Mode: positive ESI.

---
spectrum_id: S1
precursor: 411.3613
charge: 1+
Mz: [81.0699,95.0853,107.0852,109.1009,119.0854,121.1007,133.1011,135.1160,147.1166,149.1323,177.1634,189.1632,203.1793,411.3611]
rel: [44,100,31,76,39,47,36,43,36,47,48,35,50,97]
annotation: ["C6H9+","C7H11+","C8H11+","C8H13+","C9H11+","C9H13+","C10H13+","C10H15+","C11H15+","C11H17+","C13H21+","C14H21+","C15H23+","C29H47O+ precursor"]
Annotation: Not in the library, but it fragments like 17(21)-Hopen-6-one (CC(C)C1=C2CCC3(C)C(CCC4C5(C)CCCC(C)(C)C5C(=O)CC43C)C2(C)CC1) offset by -14.0157 = -CH2. 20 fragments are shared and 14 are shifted. Likely C29H46O, observed as [M+H]+. Suggests one CH2 fewer (demethylated form or lower homolog). The formula is firmer than the structure. Elutes at 475 s.

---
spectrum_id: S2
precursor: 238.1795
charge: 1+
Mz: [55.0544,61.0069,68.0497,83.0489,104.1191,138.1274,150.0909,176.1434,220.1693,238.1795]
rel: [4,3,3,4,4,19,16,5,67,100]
annotation: ["C4H7+",null,"C4H6N+","C5H7O+",null,"C9H16N+","C9H12NO+ (loss of C5H12O)","C12H18N+ (loss of C2H6O2)","C14H22NO+ (loss of H2O)","C14H24NO2+ precursor"]
Annotation: C14H24NO2+; most likely C14H23NO2 as [M+H]+. No structure assigned. Elutes at 349 s.

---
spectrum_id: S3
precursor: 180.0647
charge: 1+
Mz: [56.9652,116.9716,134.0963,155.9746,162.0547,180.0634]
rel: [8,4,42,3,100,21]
annotation: [null,null,null,null,"C9H8NO2+ (loss of H2O)","C9H10NO3+ precursor"]
Annotation: Ion formula C9H10NO3+; adduct and structure open. Elutes at 31 s.
Candidates for C9H9NO3 [M+H]+, with the chance of each: O=C(O)c1cc2c(nc1O)CCC2: 10%; 7-(hydroxymethyl)-4-methyl-1H-furo[3,4-c]pyridin-3-one, Cc1ncc(CO)c2c1C(=O)OC2: 3%; none of these: 87%

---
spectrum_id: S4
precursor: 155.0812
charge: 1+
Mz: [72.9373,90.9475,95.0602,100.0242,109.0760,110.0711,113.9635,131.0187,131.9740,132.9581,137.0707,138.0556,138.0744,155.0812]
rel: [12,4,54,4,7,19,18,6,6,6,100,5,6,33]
annotation: [null,null,"C5H7N2+ (loss of C2H4O2)",null,"C6H9N2+ (loss of CH2O2)",null,null,null,null,null,"C7H9N2O+ (loss of H2O)","C7H8NO2+ (loss of NH3)",null,"C7H11N2O2+ precursor"]
Annotation: C7H11N2O2+; most likely C7H10N2O2 as [M+H]+. No structure assigned. Elutes at 20 s.
Candidates for C7H10N2O2 [M+H]+, with the chance of each: 3-(1-methylimidazol-4-yl)propanoic acid, Cn1cnc(CCC(=O)O)c1: 10%; none of these: 90%

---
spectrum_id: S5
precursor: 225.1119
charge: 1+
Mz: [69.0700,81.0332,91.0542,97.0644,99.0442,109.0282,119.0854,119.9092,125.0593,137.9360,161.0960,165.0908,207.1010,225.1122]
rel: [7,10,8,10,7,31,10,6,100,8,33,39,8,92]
annotation: ["C5H9+","C5H5O+","C7H7+","C6H9O+","C5H7O2+","C6H5O2+","C9H11+",null,"C7H9O2+",null,"C11H13O+ (loss of CH2O2 + H2O)","C10H13O2+ (loss of C2H4O2)","C12H15O3+ (loss of H2O)","C12H17O4+ precursor"]
Annotation: Ion formula C12H17O4+; adduct and structure open. Elutes at 157 s.

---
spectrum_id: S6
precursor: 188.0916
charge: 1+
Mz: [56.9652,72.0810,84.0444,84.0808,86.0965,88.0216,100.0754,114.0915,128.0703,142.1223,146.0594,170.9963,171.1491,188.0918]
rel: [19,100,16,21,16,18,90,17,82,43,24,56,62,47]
annotation: [null,"C4H10N+","C4H6NO+","C5H10N+","C5H12N+",null,"C5H10NO+ (loss of C3H4O3)","C6H12NO+ (loss of C2H2O3)","C6H10NO2+ (loss of C2H4O2)",null,null,null,null,"C8H14NO4+ precursor"]
Annotation: Ion formula C8H14NO4+; adduct and structure open. Elutes at 27 s.

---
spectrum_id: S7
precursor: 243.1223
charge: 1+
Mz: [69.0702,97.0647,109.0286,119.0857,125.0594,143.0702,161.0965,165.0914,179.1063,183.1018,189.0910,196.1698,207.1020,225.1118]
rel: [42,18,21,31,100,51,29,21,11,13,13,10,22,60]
annotation: ["C5H9+","C6H9O+","C6H5O2+","C9H11+","C7H9O2+","C7H11O3+","C11H13O+ (loss of CH6O4)","C10H13O2+ (loss of C2H6O3)","C11H15O2+ (loss of CH2O2 + H2O)","C10H15O3+ (loss of C2H4O2)","C12H13O2+ (loss of 3 H2O)",null,"C12H15O3+ (loss of 2 H2O)","C12H17O4+ (loss of H2O)"]
Annotation: Ion formula C12H19O5+; adduct and structure open. Elutes at 157 s.

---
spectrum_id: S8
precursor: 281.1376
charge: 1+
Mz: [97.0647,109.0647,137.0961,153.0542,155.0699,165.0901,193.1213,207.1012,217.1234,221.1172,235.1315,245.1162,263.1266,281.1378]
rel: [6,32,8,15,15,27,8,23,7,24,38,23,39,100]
annotation: ["C6H9O+","C7H9O+","C9H13O+","C8H9O3+","C8H11O3+","C10H13O2+","C12H17O2+ (loss of C3H4O3)","C12H15O3+ (loss of C3H6O2)",null,"C13H17O3+ (loss of C2H4O2)","C14H19O3+ (loss of CH2O2)","C15H17O3+ (loss of 2 H2O)","C15H19O4+ (loss of H2O)","C15H21O5+ precursor"]
Annotation: Ion formula C15H21O5+; adduct and structure open. Elutes at 221 s.

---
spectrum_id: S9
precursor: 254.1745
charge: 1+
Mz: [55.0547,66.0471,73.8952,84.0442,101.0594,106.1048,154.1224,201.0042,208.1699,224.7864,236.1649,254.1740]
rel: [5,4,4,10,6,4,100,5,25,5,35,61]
annotation: ["C4H7+",null,null,"C4H6NO+","C5H9O2+",null,"C9H16NO+",null,"C13H22NO+ (loss of CH2O2)",null,"C14H22NO2+ (loss of H2O)","C14H24NO3+ precursor"]
Annotation: C14H24NO3+; most likely C14H23NO3 as [M+H]+. No structure assigned. Elutes at 230 s.

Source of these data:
Organism: Rattus
Acquired on: Q Exactive
Preparation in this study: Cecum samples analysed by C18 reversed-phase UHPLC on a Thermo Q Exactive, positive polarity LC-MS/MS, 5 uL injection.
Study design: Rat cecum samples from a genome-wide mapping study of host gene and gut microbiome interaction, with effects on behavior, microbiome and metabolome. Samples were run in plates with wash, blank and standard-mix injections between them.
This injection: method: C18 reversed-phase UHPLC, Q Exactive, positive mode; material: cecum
Project: SEED - Rat Cecum
Tags: SEED, CMI, rat, cecum
Repository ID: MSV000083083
